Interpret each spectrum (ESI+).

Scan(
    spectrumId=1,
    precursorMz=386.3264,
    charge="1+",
    msms=[(386.325, 100, "C22H44NO4+ precursor"), (326.304, 81, "C20H40NO2+ loss of C2H4O2"), (99.044, 6, "C5H7O2+"), (116.070, 6, "C5H10NO2+")]
)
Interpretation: Composition C22H44NO4+; not identified further. Eluted at 9.0 min.

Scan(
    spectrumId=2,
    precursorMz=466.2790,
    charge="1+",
    msms=[(448.267, 100, "C25H38NO6+ loss of H2O"), (466.276, 36, "C25H40NO7+ precursor"), (416.314, 27), (110.096, 17, "C7H12N+"), (434.325, 16), (102.054, 9, "C4H8NO2+"), (234.148, 7, "C14H20NO2+"), (142.085, 6, "C7H12NO2+")]
)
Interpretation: Tentative composition C25H40NO7+. Eluted at 6.6 min.

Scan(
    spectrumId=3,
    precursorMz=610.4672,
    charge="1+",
    msms=[(610.465, 100, "C35H64NO7+ precursor"), (592.455, 61, "C35H62NO6+ loss of H2O"), (574.444, 20, "C35H60NO5+ loss of 2 H2O"), (326.231, 19, "C18H32NO4+"), (170.117, 16, "C9H16NO2+"), (298.238, 6), (308.221, 6, "C18H30NO3+"), (295.227, 5), (184.074, 4), (280.226, 4, "C17H30NO2+"), (500.407, 4, "C32H54NO3+"), (518.415, 3), (556.430, 3)]
)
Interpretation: Composition C35H64NO7+; not identified further. Eluted at 8.8 min.

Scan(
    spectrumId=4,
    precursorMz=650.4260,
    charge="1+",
    msms=[(650.424, 100, "C36H60NO9+ precursor"), (632.413, 12, "C36H58NO8+ loss of H2O"), (70.028, 8, "C3H4NO+"), (155.106, 7, "C9H15O2+"), (121.100, 5, "C9H13+"), (175.148, 4, "C13H19+"), (280.189, 4, "C16H26NO3+"), (257.137, 4, "C13H21O5+"), (211.132, 3, "C12H19O3+"), (111.080, 3, "C7H11O+"), (185.117, 3, "C10H17O3+"), (211.169, 3, "C13H23O2+"), (167.106, 2, "C10H15O2+"), (633.407, 2)]
)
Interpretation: Tentative composition C36H60NO9+. Eluted at 7.4 min.

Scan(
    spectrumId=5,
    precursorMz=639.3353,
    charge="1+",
    msms=[(437.213, 100, "C21H34NaO8+"), (639.331, 92, "C31H52NaO12+ precursor"), (465.244, 52, "C23H38NaO8+"), (225.109, 46, "C10H18NaO4+"), (451.228, 35, "C22H36NaO8+"), (438.216, 21), (466.248, 13), (184.073, 10, "C9H12O4+•"), (211.093, 9, "C9H16NaO4+"), (197.077, 7, "C8H14NaO4+"), (213.111, 6, "C11H17O4+"), (452.232, 6), (203.127, 5, "C10H19O4+"), (415.231, 5, "C21H35O8+")]
)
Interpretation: Ion C31H52NaO12+, likely [M+Na]+ of C31H52O12; structure open. Eluted at 9.5 min.

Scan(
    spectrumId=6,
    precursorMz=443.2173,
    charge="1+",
    msms=[(234.112, 100, "C13H16NO3+"), (116.070, 63, "C5H10NO2+"), (425.204, 25, "C24H29N2O5+ loss of H2O"), (401.205, 21, "C22H29N2O5+ loss of C2H2O"), (173.095, 13, "C12H13O+")]
)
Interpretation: Composition C24H31N2O6+; not identified further. Likely class: Benzene and substituted derivatives. Eluted at 6.4 min.

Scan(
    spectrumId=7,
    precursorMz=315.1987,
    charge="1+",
    msms=[(315.198, 100, "C17H31O3S+ precursor"), (189.163, 13, "C14H21+"), (143.016, 8, "C6H7O2S+"), (165.090, 6, "C10H13O2+"), (95.085, 6, "C7H11+"), (249.184, 6, "C16H25O2+ loss of CH6OS"), (109.101, 5, "C8H13+"), (119.015, 5, "C4H7O2S+"), (131.016, 5, "C5H7O2S+"), (215.166, 5), (97.101, 5, "C7H13+"), (119.085, 5, "C9H11+"), (269.152, 4), (297.147, 4)]
)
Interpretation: Level 4: C17H31O3S+. Eluted at 5.1 min.

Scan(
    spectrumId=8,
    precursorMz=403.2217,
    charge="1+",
    msms=[(403.219, 100, "C22H31N2O5+ precursor"), (135.080, 17, "C9H11O+"), (102.054, 10, "C4H8NO2+"), (173.095, 3, "C12H13O+"), (286.177, 3), (74.060, 2, "C3H8NO+"), (385.211, 2, "C22H29N2O4+ loss of H2O"), (385.167, 2), (161.095, 2, "C11H13O+"), (236.127, 2, "C13H18NO3+"), (208.132, 1, "C12H18NO2+"), (357.171, 1), (343.126, 1), (191.106, 1, "C12H15O2+")]
)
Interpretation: Ion C22H31N2O5+, likely [M+H]+ of C22H30N2O5; structure open. Likely class: Benzene and substituted derivatives. Eluted at 4.7 min.
Structure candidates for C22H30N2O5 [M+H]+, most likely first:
- CC(C)(c1ccc(OCC(O)CN)cc1)c1ccc(OCC(O)CNC=O)cc1 (in silico), p=12%
- not listed, p=88%

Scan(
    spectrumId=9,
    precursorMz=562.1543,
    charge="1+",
    msms=[(96.080, 100, "C6H10N+"), (474.101, 88), (544.143, 47, "C26H17F3N9O2+ loss of H2O"), (139.111, 39), (446.106, 35, "C21H11F3N9+"), (349.077, 35), (97.064, 33, "C6H9O+"), (114.091, 32, "C6H12NO+"), (367.087, 31, "C20H13F2N2O3+"), (526.134, 28, "C26H15F3N9O+ loss of 2 H2O"), (347.002, 27), (403.066, 24), (95.085, 22, "C7H11+"), (431.059, 21)]
)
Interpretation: Formula only (level 4): C26H18F3N9O3, [M+H]+. Eluted at 8.3 min.

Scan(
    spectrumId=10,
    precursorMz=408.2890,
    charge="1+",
    msms=[(408.288, 100, "C27H38NO2+ precursor"), (225.163, 10, "C17H21+"), (379.262, 6, "C26H35O2+ loss of CH3N"), (237.163, 5, "C18H21+"), (223.147, 3, "C17H19+"), (209.132, 3, "C16H17+"), (211.147, 2, "C16H19+"), (148.112, 2, "C10H14N+"), (254.190, 2, "C18H24N+"), (377.247, 1, "C26H33O2+ loss of CH5N"), (235.148, 1, "C18H19+"), (145.100, 1, "C11H13+"), (107.085, 1, "C8H11+"), (226.167, 1)]
)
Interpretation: Composition C27H38NO2+; not identified further. Eluted at 7.0 min.

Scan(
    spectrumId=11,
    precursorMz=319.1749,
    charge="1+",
    msms=[(189.111, 100, "C9H17O4+"), (125.096, 61, "C8H13O+"), (171.101, 30, "C9H15O3+"), (97.101, 22, "C7H13+"), (227.127, 20, "C12H19O4+ loss of C3H8O3"), (245.137, 19, "C12H21O5+ loss of C3H6O2"), (143.106, 8, "C8H15O2+"), (153.090, 8, "C9H13O2+"), (107.085, 7, "C8H11+"), (287.138, 7), (135.080, 6, "C9H11O+"), (190.115, 6), (301.118, 5)]
)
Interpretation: Ion C15H27O7+, likely [M+H]+ of C15H26O7; structure open. Eluted at 4.1 min.

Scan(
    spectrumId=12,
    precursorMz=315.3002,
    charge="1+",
    msms=[(254.247, 100, "C16H32NO+ loss of C2H7NO"), (315.299, 24, "C18H39N2O2+ precursor"), (298.273, 14, "C18H36NO2+ loss of NH3"), (297.185, 4)]
)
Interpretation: Ion C18H39N2O2+, likely [M+H]+ of C18H38N2O2; structure open. Eluted at 8.1 min.
Structure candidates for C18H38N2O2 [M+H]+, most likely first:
- N-[2-(2-hydroxyethylamino)ethyl]tetradecanamide, CCCCCCCCCCCCCC(=O)NCCNCCO, p=18%
- not listed, p=82%

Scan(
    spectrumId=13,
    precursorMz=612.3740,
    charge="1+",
    msms=[(286.164, 100, "C14H24NO5+"), (594.361, 89, "C32H52NO9+ loss of H2O"), (612.374, 74, "C32H54NO10+ precursor"), (520.362, 50, "C30H50NO6+ loss of C2H4O4"), (165.091, 31, "C10H13O2+"), (538.373, 30, "C30H52NO7+ loss of C2H2O3"), (595.365, 30), (316.174, 30, "C15H26NO6+"), (155.070, 21, "C8H11O3+"), (96.044, 20, "C5H6NO+"), (121.101, 19, "C9H13+"), (521.365, 18), (576.351, 16, "C32H50NO8+ loss of 2 H2O"), (281.174, 16, "C16H25O4+")]
)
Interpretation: Tentative composition C32H54NO10+. Eluted at 7.2 min.

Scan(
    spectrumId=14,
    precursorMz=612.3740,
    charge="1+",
    msms=[(286.164, 100, "C14H24NO5+"), (121.100, 47, "C9H13+"), (165.091, 32, "C10H13O2+"), (316.174, 28, "C15H26NO6+"), (594.365, 25), (107.085, 22, "C8H11+"), (96.044, 18, "C5H6NO+"), (268.153, 17, "C14H22NO4+"), (212.127, 17, "C11H18NO3+"), (161.132, 16, "C12H17+"), (558.342, 14), (95.085, 13, "C7H11+"), (576.348, 13, "C32H50NO8+ loss of 2 H2O"), (300.178, 12)]
)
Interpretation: Composition C32H54NO10+; not identified further. Eluted at 5.0 min.

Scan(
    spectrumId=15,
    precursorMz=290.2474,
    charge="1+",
    msms=[(290.247, 100, "C19H32NO+ precursor"), (138.127, 12, "C9H16N+"), (139.131, 1)]
)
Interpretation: Composition C19H32NO+; not identified further. Eluted at 6.0 min.

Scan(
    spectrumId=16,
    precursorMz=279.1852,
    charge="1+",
    msms=[(237.138, 100, "C16H17N2+ loss of C3H6"), (236.130, 86, "C16H16N2+•"), (279.184, 41, "C19H23N2+ precursor")]
)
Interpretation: Ion C19H23N2+, likely [M+H]+ of C19H22N2; structure open. Eluted at 6.7 min.
Structure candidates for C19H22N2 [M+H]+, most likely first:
- CCN(c1ccc(-c2cc3ccccc3[nH]2)cc1)C(C)C (in silico), p=10%
- not listed, p=90%

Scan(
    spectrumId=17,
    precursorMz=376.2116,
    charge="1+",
    msms=[(376.209, 100, "C21H30NO5+ precursor"), (209.116, 56, "C12H17O3+"), (135.080, 23, "C9H11O+"), (173.095, 11, "C12H13O+"), (74.059, 6, "C3H8NO+"), (208.133, 4, "C12H18NO2+"), (358.165, 2)]
)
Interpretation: Ion C21H30NO5+, likely [M+H]+ of C21H29NO5; structure open. Likely class: Benzene and substituted derivatives. Eluted at 4.7 min.
Structure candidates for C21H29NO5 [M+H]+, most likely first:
- CC(C)(c1ccc(OCC(O)CN)cc1)c1ccc(OCC(O)CO)cc1, p=34%
- not listed, p=66%

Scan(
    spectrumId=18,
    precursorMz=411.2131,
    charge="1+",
    msms=[(411.213, 100, "C21H27N6O3+ precursor"), (183.098, 13, "C6H11N6O+"), (277.140, 9, "C12H17N6O2+"), (135.080, 6, "C9H11O+"), (139.072, 5), (393.203, 4, "C21H25N6O2+ loss of H2O"), (165.088, 3, "C6H9N6+"), (267.137, 2), (127.072, 2), (394.206, 1), (278.142, 1), (259.129, 1, "C12H15N6O+"), (184.102, 1)]
)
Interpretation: Ion C21H27N6O3+, likely [M+H]+ of C21H26N6O3; structure open. Likely class: Benzene and substituted derivatives. Eluted at 5.3 min.
Structure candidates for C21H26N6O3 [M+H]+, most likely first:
- CC(C)(c1ccc(O)cc1)c1ccc(OCC(O)CNc2nc(N)nc(N)n2)cc1 (in silico), p=21%
- not listed, p=79%

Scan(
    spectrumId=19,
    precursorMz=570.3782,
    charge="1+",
    msms=[(570.377, 100, "C34H52NO6+ precursor"), (470.324, 26, "C29H44NO4+"), (552.365, 12, "C34H50NO5+ loss of H2O"), (452.313, 4, "C29H42NO3+"), (128.106, 3, "C7H14NO+"), (173.132, 2, "C13H17+"), (159.116, 2, "C12H15+"), (508.380, 2), (111.080, 2, "C7H11O+"), (471.327, 2), (534.351, 2), (553.373, 2), (119.085, 1, "C9H11+"), (128.070, 1, "C6H10NO2+")]
)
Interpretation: Composition C34H52NO6+; not identified further. Eluted at 6.4 min.

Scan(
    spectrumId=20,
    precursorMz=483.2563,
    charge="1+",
    msms=[(483.255, 100, "C23H40NaO9+ precursor"), (225.109, 46, "C10H18NaO4+"), (281.135, 45, "C13H22NaO5+"), (259.153, 8, "C13H23O5+"), (282.138, 6), (226.113, 4), (203.127, 3, "C10H19O4+"), (189.112, 2, "C9H17O4+"), (184.073, 2)]
)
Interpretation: Ion C23H40NaO9+, likely [M+Na]+ of C23H40O9; structure open. Likely class: Glycerolipids. Eluted at 9.0 min.

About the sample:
Source given for the study: environmental samples
Mass spectrometer: LTQ Orbitrap Elite
Study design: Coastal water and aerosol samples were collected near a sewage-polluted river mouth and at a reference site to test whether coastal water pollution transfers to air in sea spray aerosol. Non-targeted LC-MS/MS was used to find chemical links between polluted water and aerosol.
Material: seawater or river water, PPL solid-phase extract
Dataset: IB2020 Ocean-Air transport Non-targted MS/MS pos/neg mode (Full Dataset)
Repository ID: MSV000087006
